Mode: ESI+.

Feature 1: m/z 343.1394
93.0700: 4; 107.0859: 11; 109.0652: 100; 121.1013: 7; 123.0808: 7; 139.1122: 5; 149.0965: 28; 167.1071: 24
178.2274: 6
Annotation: Fragment formulas: 149.0965 C10H13O+, 109.0652 C7H9O+. Ion formula C16H23O8+; adduct and structure open. Energy setting: 25.

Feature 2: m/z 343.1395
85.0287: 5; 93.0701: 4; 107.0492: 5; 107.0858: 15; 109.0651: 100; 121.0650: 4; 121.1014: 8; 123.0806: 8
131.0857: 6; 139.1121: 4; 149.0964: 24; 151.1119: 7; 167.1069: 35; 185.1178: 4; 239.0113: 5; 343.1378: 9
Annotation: Main product ions: 167.1069 C10H15O2+, 109.0651 C7H9O+. Ion formula C16H23O8+; adduct and structure open. Energy setting: 25.

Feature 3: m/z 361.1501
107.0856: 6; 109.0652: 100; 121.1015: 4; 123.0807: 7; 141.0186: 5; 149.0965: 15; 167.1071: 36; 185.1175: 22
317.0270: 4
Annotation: Assigned ions: 185.1175 C10H17O3+, 167.1071 C10H15O2+, 149.0965 C10H13O+, 109.0652 C7H9O+. Ion C16H25O9+, likely [M+H]+ of C16H24O9; structure open. Energy setting: 25.

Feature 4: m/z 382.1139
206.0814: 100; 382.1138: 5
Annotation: Tentative composition C17H20NO9+. Energy setting: 25.

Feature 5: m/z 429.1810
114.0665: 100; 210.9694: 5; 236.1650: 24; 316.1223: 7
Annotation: Ion formula C18H29N4O6S+; adduct and structure open. This ion alone may not settle the call. Energy setting: 40.

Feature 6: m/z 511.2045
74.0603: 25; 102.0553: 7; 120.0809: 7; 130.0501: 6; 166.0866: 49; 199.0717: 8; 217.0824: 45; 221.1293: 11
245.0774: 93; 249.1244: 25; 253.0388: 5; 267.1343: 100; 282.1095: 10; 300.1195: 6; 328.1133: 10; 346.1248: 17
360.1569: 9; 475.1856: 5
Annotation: Main product ions: 267.1343 C13H19N2O4+, 245.0774 C9H13N2O6+, 217.0824 C8H13N2O5+, 166.0866 C9H12NO2+. Ion C22H31N4O10+, likely [M+H]+ of C22H30N4O10; structure open. Likely class: Polypeptides. Energy setting: 30.
Possible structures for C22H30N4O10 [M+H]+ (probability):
  CC(O)C(NC(=O)C(CCC(=O)O)NC(=O)C(N)CC(=O)O)C(=O)NC(Cc1ccccc1)C(=O)O (in silico): 12%
  CC(O)C(NC(=O)C(CC(=O)O)NC(=O)C(N)CCC(=O)O)C(=O)NC(Cc1ccccc1)C(=O)O (in silico): 8%
  something else: 80%

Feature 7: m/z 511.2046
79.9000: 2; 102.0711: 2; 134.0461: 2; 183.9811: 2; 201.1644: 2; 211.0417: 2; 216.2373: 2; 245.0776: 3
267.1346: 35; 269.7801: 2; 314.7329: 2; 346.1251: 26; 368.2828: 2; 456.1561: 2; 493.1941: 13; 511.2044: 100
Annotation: Assigned ions: 493.1941 C22H29N4O9+, 346.1251 C13H20N3O8+, 267.1346 C13H19N2O4+. Ion C22H31N4O10+, likely [M+H]+ of C22H30N4O10; structure open. Likely class: Polypeptides. Energy setting: 10.
Possible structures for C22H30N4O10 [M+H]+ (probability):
  CC(O)C(NC(=O)C(CCC(=O)O)NC(=O)C(N)CC(=O)O)C(=O)NC(Cc1ccccc1)C(=O)O (in silico): 6%
  CC(O)C(NC(=O)C(CC(=O)O)NC(=O)C(N)CCC(=O)O)C(=O)NC(Cc1ccccc1)C(=O)O (in silico): 5%
  something else: 89%

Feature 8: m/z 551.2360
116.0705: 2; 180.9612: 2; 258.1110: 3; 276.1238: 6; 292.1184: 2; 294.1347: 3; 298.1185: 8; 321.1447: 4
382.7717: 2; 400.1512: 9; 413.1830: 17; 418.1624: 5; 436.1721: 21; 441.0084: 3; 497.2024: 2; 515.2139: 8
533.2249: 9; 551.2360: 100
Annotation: Peaks explained: 533.2249 C25H33N4O9+, 436.1721 C20H26N3O8+, 413.1830 C21H25N4O5+, 400.1512 C20H22N3O6+. Ion C25H35N4O10+, likely [M+H]+ of C25H34N4O10; structure open. Energy setting: 15.

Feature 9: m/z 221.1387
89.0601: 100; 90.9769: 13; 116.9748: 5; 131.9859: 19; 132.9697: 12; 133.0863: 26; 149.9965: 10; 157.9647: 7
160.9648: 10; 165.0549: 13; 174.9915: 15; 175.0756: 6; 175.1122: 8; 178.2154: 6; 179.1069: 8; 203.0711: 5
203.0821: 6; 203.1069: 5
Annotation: Main product ions: 133.0863 C6H13O3+, 89.0601 C4H9O2+. Ion C10H21O5+, likely [M+H]+ of C10H20O5; structure open. Energy setting: 20.
Possible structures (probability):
  15-Crown-5, C1COCCOCCOCCOCCO1 as [M+H]+: 50%
  pentaethylene glycol, OCCOCCOCCOCCOCCO as [M+H-H2O]+: 14%
  something else: 36%

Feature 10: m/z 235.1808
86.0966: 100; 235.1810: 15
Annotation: Ion C14H23N2O+, likely [M+H]+ of C14H22N2O; structure open. Energy setting: 25.

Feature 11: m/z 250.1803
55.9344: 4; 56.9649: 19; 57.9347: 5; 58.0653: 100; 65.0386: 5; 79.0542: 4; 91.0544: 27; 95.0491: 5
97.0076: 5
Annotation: Fragments: 95.0491 C6H7O+, 91.0544 C7H7+, 79.0542 C6H7+, 65.0386 C5H5+, 58.0653 C3H8N+. Ion formula C15H24NO2+; adduct and structure open. Energy setting: 80.
Possible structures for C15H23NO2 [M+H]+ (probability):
  N,O-Desmethyltramadol, CN(C)CC1CCCCC1(O)c1cccc(O)c1: 39%
  COc1cccc(C2(O)CCCC2CN(C)C)c1: 3%
  something else: 58%

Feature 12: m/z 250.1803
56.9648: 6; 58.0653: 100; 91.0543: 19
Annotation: Assigned ions: 91.0543 C7H7+, 58.0653 C3H8N+. Ion formula C15H24NO2+; adduct and structure open. Energy setting: 50.
Possible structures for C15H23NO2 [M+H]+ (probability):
  N,O-Desmethyltramadol, CN(C)CC1CCCCC1(O)c1cccc(O)c1: 40%
  COc1cccc(C2(O)CCCC2CN(C)C)c1: 3%
  something else: 57%

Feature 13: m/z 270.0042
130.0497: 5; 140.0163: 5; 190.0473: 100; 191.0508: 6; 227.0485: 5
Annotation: Ion C8H9NNaO6S+, likely [M+Na]+ of C8H9NO6S; structure open. Likely class: Organic sulfuric acids and derivatives. This ion alone may not settle the call. Energy setting: 25.

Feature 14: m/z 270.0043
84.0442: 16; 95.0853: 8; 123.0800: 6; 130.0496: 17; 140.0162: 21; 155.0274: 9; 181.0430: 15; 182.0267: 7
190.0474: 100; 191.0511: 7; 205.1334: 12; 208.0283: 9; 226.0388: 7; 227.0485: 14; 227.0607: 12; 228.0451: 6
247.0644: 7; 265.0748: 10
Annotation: Ion C8H9NNaO6S+, likely [M+Na]+ of C8H9NO6S; structure open. Likely class: Organic sulfuric acids and derivatives. This ion alone may not settle the call. Energy setting: 30.

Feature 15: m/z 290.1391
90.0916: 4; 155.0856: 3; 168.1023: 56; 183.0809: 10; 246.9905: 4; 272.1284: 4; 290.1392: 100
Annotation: Peaks explained: 183.0809 C13H11O+, 168.1023 C9H14NO2+, 90.0916 C4H12NO+. Ion formula C16H20NO4+; adduct and structure open. Energy setting: 20.

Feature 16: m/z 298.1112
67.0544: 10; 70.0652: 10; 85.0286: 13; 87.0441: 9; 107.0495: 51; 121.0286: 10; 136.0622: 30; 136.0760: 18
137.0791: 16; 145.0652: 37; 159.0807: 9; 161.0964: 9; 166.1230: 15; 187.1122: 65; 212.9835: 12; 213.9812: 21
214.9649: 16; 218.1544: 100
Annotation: Assigned ions: 218.1544 C14H20NO+, 187.1122 C13H15O+, 145.0652 C10H9O+, 107.0495 C7H7O+. Ion C14H20NO4S+, likely [M+H]+ of C14H19NO4S; structure open. Energy setting: 40.

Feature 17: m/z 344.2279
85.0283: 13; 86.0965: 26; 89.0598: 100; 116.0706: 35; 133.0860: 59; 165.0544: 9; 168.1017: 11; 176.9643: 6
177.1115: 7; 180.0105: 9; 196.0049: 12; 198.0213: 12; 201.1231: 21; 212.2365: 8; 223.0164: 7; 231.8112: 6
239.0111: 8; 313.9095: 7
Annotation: Main product ions: 168.1017 C9H14NO2+, 133.0860 C6H13O3+, 89.0598 C4H9O2+, 85.0283 C4H5O2+. Ion formula C14H34NO8+; adduct and structure open. Likely class: Organooxygen compounds. Energy setting: 30.

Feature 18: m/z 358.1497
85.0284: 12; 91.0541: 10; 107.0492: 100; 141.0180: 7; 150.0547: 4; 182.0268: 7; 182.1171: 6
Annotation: Peaks explained: 182.1171 C10H16NO2+, 150.0547 C8H8NO2+, 141.0180 C6H5O4+, 107.0492 C7H7O+, 91.0541 C7H7+, 85.0284 C4H5O2+. Ion C16H24NO8+, likely [M+NH4]+ of C16H20O8; structure open. Likely class: Organooxygen compounds. Energy setting: 40.
Possible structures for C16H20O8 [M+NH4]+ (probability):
  CC(=O)CCc1ccc(OC2OC(C(=O)O)C(O)C(O)C2O)cc1 (in silico): 15%
  something else: 85%

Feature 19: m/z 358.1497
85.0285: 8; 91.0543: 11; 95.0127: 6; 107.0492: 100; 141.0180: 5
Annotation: Main product ions: 107.0492 C7H7O+, 91.0543 C7H7+, 85.0285 C4H5O2+. Ion C16H24NO8+, likely [M+NH4]+ of C16H20O8; structure open. Likely class: Organooxygen compounds. Energy setting: 50.
Possible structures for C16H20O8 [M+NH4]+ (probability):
  CC(=O)CCc1ccc(OC2OC(C(=O)O)C(O)C(O)C2O)cc1 (in silico): 15%
  something else: 85%

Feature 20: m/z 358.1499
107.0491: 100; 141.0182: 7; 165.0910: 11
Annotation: Assigned ions: 165.0910 C10H13O2+, 141.0182 C6H5O4+, 107.0491 C7H7O+. Ion C16H24NO8+, likely [M+NH4]+ of C16H20O8; structure open. Likely class: Organooxygen compounds. Energy setting: 25.
Possible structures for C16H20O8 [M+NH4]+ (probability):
  CC(=O)CCc1ccc(OC2OC(C(=O)O)C(O)C(O)C2O)cc1 (in silico): 15%
  something else: 85%

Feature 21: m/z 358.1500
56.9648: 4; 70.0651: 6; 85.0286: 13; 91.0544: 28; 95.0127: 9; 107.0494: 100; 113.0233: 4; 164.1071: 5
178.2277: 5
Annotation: Peaks explained: 107.0494 C7H7O+, 91.0544 C7H7+, 85.0286 C4H5O2+. Ion formula C16H24NO8+; adduct and structure open. Energy setting: 60.

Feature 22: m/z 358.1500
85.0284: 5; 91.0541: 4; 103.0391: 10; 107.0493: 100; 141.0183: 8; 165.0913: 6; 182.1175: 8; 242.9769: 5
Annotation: Fragment formulas: 182.1175 C10H16NO2+, 165.0913 C10H13O2+, 141.0183 C6H5O4+, 107.0493 C7H7O+, 103.0391 C4H7O3+, 85.0284 C4H5O2+. Ion C16H24NO8+, likely [M+NH4]+ of C16H20O8; structure open. Likely class: Organooxygen compounds. Energy setting: 30.
Possible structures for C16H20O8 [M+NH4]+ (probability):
  CC(=O)CCc1ccc(OC2OC(C(=O)O)C(O)C(O)C2O)cc1 (in silico): 15%
  something else: 85%

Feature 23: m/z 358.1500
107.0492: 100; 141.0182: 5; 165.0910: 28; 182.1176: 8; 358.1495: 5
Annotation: Peaks explained: 182.1176 C10H16NO2+, 165.0910 C10H13O2+, 141.0182 C6H5O4+, 107.0492 C7H7O+. Ion C16H24NO8+, likely [M+NH4]+ of C16H20O8; structure open. Likely class: Organooxygen compounds. Energy setting: 20.
Possible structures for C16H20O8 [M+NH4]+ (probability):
  CC(=O)CCc1ccc(OC2OC(C(=O)O)C(O)C(O)C2O)cc1 (in silico): 15%
  something else: 85%

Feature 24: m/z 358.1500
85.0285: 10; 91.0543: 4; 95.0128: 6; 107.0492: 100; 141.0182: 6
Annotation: Peaks explained: 107.0492 C7H7O+, 85.0285 C4H5O2+. Ion C16H24NO8+, likely [M+NH4]+ of C16H20O8; structure open. Likely class: Organooxygen compounds. Energy setting: 50.
Possible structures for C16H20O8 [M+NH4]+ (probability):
  CC(=O)CCc1ccc(OC2OC(C(=O)O)C(O)C(O)C2O)cc1 (in silico): 15%
  something else: 85%

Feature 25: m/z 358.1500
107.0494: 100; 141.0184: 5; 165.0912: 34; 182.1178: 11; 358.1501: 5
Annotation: Main product ions: 182.1178 C10H16NO2+, 165.0912 C10H13O2+, 107.0494 C7H7O+. Ion C16H24NO8+, likely [M+NH4]+ of C16H20O8; structure open. Likely class: Organooxygen compounds. Energy setting: 20.
Possible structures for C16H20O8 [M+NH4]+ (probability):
  CC(=O)CCc1ccc(OC2OC(C(=O)O)C(O)C(O)C2O)cc1 (in silico): 15%
  something else: 85%

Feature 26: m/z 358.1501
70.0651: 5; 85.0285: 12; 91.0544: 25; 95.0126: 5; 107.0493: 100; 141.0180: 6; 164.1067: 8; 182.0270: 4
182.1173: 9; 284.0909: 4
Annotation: Assigned ions: 107.0493 C7H7O+, 91.0544 C7H7+, 85.0285 C4H5O2+. Ion formula C16H24NO8+; adduct and structure open. Energy setting: 50.

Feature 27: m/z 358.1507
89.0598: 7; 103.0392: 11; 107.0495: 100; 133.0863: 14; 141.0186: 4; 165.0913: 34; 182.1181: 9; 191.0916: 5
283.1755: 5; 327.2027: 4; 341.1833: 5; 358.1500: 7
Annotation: Fragments: 165.0913 C10H13O2+, 107.0495 C7H7O+. Ion C16H24NO8+, likely [M+NH4]+ of C16H20O8; structure open. Energy setting: 20.
Possible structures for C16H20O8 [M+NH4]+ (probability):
  CC(=O)CCc1ccc(OC2OC(C(=O)O)C(O)C(O)C2O)cc1 (in silico): 20%
  something else: 80%

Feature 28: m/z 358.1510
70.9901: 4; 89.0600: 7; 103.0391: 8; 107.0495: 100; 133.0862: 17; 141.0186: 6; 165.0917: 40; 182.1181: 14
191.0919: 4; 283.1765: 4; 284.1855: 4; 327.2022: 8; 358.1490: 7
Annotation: Fragments: 182.1181 C10H16NO2+, 165.0917 C10H13O2+, 133.0862 C6H13O3+, 107.0495 C7H7O+, 103.0391 C4H7O3+, 89.0600 C4H9O2+. Ion C16H24NO8+, likely [M+NH4]+ of C16H20O8; structure open. Energy setting: 20.
Possible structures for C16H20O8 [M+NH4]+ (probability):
  CC(=O)CCc1ccc(OC2OC(C(=O)O)C(O)C(O)C2O)cc1 (in silico): 20%
  something else: 80%

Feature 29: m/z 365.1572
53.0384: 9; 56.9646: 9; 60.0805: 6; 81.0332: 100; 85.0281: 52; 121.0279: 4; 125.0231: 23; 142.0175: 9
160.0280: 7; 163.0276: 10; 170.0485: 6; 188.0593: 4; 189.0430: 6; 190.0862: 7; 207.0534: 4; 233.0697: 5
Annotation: [M+K]+ of C14H30O8: heptaethylene glycol, OCCOCCOCCOCCOCCOCCOCCO. Likely class: Organooxygen compounds. This ion alone may not settle the call. Energy setting: 50.

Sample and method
Study organism: Homo sapiens
Project: Recurrent unidentified spectra of human urine (consensus spectra)
